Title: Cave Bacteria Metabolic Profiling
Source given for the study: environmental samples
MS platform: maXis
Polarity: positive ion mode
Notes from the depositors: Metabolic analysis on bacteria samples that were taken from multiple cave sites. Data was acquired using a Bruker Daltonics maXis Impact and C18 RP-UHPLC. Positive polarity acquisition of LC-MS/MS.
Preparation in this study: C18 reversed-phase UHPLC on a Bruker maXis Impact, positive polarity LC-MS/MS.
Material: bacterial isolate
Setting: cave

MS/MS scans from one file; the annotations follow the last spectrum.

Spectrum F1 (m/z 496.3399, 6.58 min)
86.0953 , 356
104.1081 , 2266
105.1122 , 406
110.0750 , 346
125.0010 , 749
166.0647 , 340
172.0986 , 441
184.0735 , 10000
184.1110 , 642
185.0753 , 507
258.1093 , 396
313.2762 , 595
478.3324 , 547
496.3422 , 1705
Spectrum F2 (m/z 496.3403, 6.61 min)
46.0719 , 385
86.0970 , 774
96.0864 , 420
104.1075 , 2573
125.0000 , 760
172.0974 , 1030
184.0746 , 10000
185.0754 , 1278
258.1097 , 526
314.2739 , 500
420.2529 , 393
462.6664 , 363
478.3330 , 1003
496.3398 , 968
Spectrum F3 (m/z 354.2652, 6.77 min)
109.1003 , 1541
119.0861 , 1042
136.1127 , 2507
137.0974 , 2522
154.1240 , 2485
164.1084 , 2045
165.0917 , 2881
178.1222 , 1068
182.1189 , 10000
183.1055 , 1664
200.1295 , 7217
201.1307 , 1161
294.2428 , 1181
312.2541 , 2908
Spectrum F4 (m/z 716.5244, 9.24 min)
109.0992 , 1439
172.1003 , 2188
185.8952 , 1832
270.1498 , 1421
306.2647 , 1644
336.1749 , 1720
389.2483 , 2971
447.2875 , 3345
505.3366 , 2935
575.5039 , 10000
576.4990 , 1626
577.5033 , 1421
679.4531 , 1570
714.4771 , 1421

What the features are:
F1 (496.3399): LPC 16:0, C24H50NO7P, [M+H]+; lysophosphatidylcholine by its class-specific fragments.
Peaks:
- 496.3422 = C24H51NO7P+ precursor
- 478.3324 = C24H49NO6P+
- 313.2762 = C19H37O3+
- 184.0735 = C5H15NO4P+
- 172.0986 = C8H14NO3+
- 125.0010 = C2H6O4P+
- 104.1081 = C5H14NO+
F2 (496.3403): LPC 16:0, C24H50NO7P, [M+H]+; lysophosphatidylcholine by its class-specific fragments.
Peaks:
- 496.3398 = C24H51NO7P+ precursor
- 478.3330 = C24H49NO6P+
- 172.0974 = C8H14NO3+
- 125.0000 = C2H6O4P+
- 104.1075 = C5H14NO+
- 86.0970 = C5H12N+
F3 (354.2652): Ion formula C20H36NO4+; adduct and structure open.
Peaks:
- 312.2541 = C18H34NO3+
- 294.2428 = C18H32NO2+
- 200.1295 = C10H18NO3+
- 182.1189 = C10H16NO2+
- 178.1222 = C11H16NO+
- 165.0917 = C10H13O2+
- 164.1084 = C10H14NO+
- 154.1240 = C9H16NO+
- 137.0974 = C9H13O+
- 136.1127 = C9H14N+
- 119.0861 = C9H11+
- 109.1003 = C8H13+
F4 (716.5244): Lipid: PE 34:2 (C39H74NO8P, [M+H]+).
Peaks:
- 576.4990 = C36H66NO4+
- 575.5039 = C37H67O4+
- 447.2875 = C23H44O6P+
- 306.2647 = C16H36NO4+
